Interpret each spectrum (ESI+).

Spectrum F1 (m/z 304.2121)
304.212,67 C15H30NO5+ precursor
245.139,6 C12H21O5+ (C3H9N lost)
236.873,3
227.128,3
214.089,3
203.253,3
186.999,3
145.050,10 C6H9O4+
144.067,4
135.828,3
125.097,5 C8H13O+
111.117,3
108.049,2
107.112,3
103.039,5 C4H7O3+
97.101,7 C7H13+
95.086,4 C7H11+
93.919,3
90.977,15
85.029,100 C4H5O2+
83.086,3
80.979,2
71.015,3
69.881,2
60.081,13 C3H10N+
51.945,3
-> Level 3: CAR 8:0;O | C15H29NO5 | [M+H]+. Retention time: 167 s.

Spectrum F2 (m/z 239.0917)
239.091,29 C12H15O5+ precursor
221.081,12 C12H13O4+ (H2O lost)
194.090,13
193.086,100 C11H13O3+ (CH2O2 lost)
180.074,12
179.071,95 C10H11O3+ (C2H4O2 lost)
177.091,2
175.076,3
165.055,6 C9H9O3+ (C3H6O2 lost)
147.081,3
-> C12H15O5+; most likely C12H14O5 as [M+H]+. No structure assigned. (p = 0.80). Retention time: 170 s.
Chance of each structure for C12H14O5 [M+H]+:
  3-carboxy-4-methyl-5-propylene-2-furanpropanoic acid, CC=Cc1oc(CCC(=O)O)c(C(=O)O)c1C 0.40
  3,4-dimethyl-5-carboxyethyl-2-furanacrylic acid, Cc1c(C=CC(=O)O)oc(CCC(=O)O)c1C 0.05
  something else 0.55

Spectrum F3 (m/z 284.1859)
284.186,25 C15H26NO4+ precursor
261.262,2
244.720,2
225.112,5 C12H17O4+ (C3H9N lost)
210.111,2
202.874,3
174.971,2
173.097,3
165.091,3
149.019,5
123.081,9 C8H11O+
104.975,2
95.086,10 C7H11+
91.890,10
90.977,3
86.032,4
85.029,100 C4H5O2+
81.070,4 C6H9+
80.948,4
69.047,3
60.081,9 C3H10N+
57.034,2
-> Level 3: CAR 8:2 | C15H25NO4 | [M+H]+. Double-bond position and branching are not determined. Retention time: 169 s.

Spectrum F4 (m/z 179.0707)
179.071,100 C10H11O3+ precursor
163.133,6
161.060,9 C10H9O2+ (H2O lost)
155.975,4
152.079,8
151.076,67 C9H11O2+ (CO lost)
145.050,5
143.018,12
139.964,4
139.039,6 C7H7O3+ (C3H4 lost)
137.097,4
134.013,5
133.065,14 C9H9O+ (CH2O2 lost)
127.039,5 C6H7O3+ (C4H4 lost)
123.081,5 C8H11O+ (C2O2 lost)
119.049,14 C8H7O+ (C2H4O2 lost)
111.969,16
107.070,10
105.070,9 C8H9+ (C2H2O3 lost)
101.096,4
93.070,5 C7H9+ (C3H2O3 lost)
91.054,7 C7H7+ (C3H4O3 lost)
89.060,18
85.029,10 C4H5O2+ (C6H6O lost)
79.055,4 C6H7+
56.965,7
55.055,6 C4H7+
55.018,9 C3H3O+
-> Ion formula probably C10H11O3+. Possibly formed in the source. (p = 0.89). Retention time: 171 s.

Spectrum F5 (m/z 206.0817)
206.082,46 C11H12NO3+ precursor
199.783,3
190.108,5
189.091,3
189.074,13
188.071,98 C11H10NO2+ (H2O lost)
184.970,11
170.060,31 C11H8NO+ (2 H2O lost)
161.079,7
160.076,100 C10H10NO+ (CH2O2 lost)
147.064,6
146.060,62 C9H8NO+ (C2H4O2 lost)
144.081,14 C10H10N+ (CH2O3 lost)
143.997,4
132.081,13 C9H10N+ (*Cc1c[nH]c2ccccc12)
131.085,3
131.074,5
131.069,8
130.066,51 C9H8N+ indolylmethyl (quinolinium)
125.987,11
119.069,8
118.065,69 C8H8N+ (*c1c[nH]c2ccccc12)
102.948,2
84.960,23
80.948,9
73.065,18
63.911,2
-> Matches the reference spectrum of Indolelactic acid. Formula C11H11NO3, ion [M+H]+, structure O=C(O)C(O)Cc1c[nH]c2ccccc12. Retention time: 167 s.

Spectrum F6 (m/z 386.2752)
369.249,10 C17H37O8+ (NH3 lost)
205.144,3
195.066,7
191.128,9 C9H19O4+
177.112,4
163.039,23
161.117,4
148.105,2
147.102,25 C7H15O3+
134.090,3
133.086,50 C6H13O3+
103.076,29 C5H11O2+
101.060,8 C5H9O2+
90.063,3
89.060,100 C4H9O2+
87.044,7 C4H7O2+
85.029,2
59.050,46 C3H7O+
-> C17H40NO8+; most likely C17H36O8 as [M+NH4]+. No structure assigned. (p = 0.98). Retention time: 168 s.

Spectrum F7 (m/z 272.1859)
272.186,45 C14H26NO4+ precursor
214.116,3
213.113,25 C11H17O4+ (C3H9N lost)
192.040,3
169.050,3
144.102,2
133.102,7 C10H13+
129.091,6 C7H13O2+
125.936,2
111.081,12 C7H11O+
93.070,11 C7H9+
86.032,5
85.029,100 C4H5O2+
83.086,5 C6H11+
73.029,3
60.081,8 C3H10N+
55.018,3
-> Lipid: CAR 7:1 (C14H25NO4, [M+H]+). Retention time: 167 s.

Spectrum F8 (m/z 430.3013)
413.274,5 C19H41O9+ (NH3 lost)
191.128,6 C9H19O4+
177.113,8 C8H17O4+
161.117,2
147.102,16 C7H15O3+
134.090,2
133.086,50 C6H13O3+
131.071,3
103.076,22 C5H11O2+
101.060,5 C5H9O2+
91.889,2
90.063,4
89.060,100 C4H9O2+
87.044,8 C4H7O2+
59.050,28 C3H7O+
-> C19H44NO9+; most likely C19H40O9 as [M+NH4]+. No structure assigned. (p = 0.96). Retention time: 173 s.

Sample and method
Species: Homo sapiens
MS platform: Q Exactive
Study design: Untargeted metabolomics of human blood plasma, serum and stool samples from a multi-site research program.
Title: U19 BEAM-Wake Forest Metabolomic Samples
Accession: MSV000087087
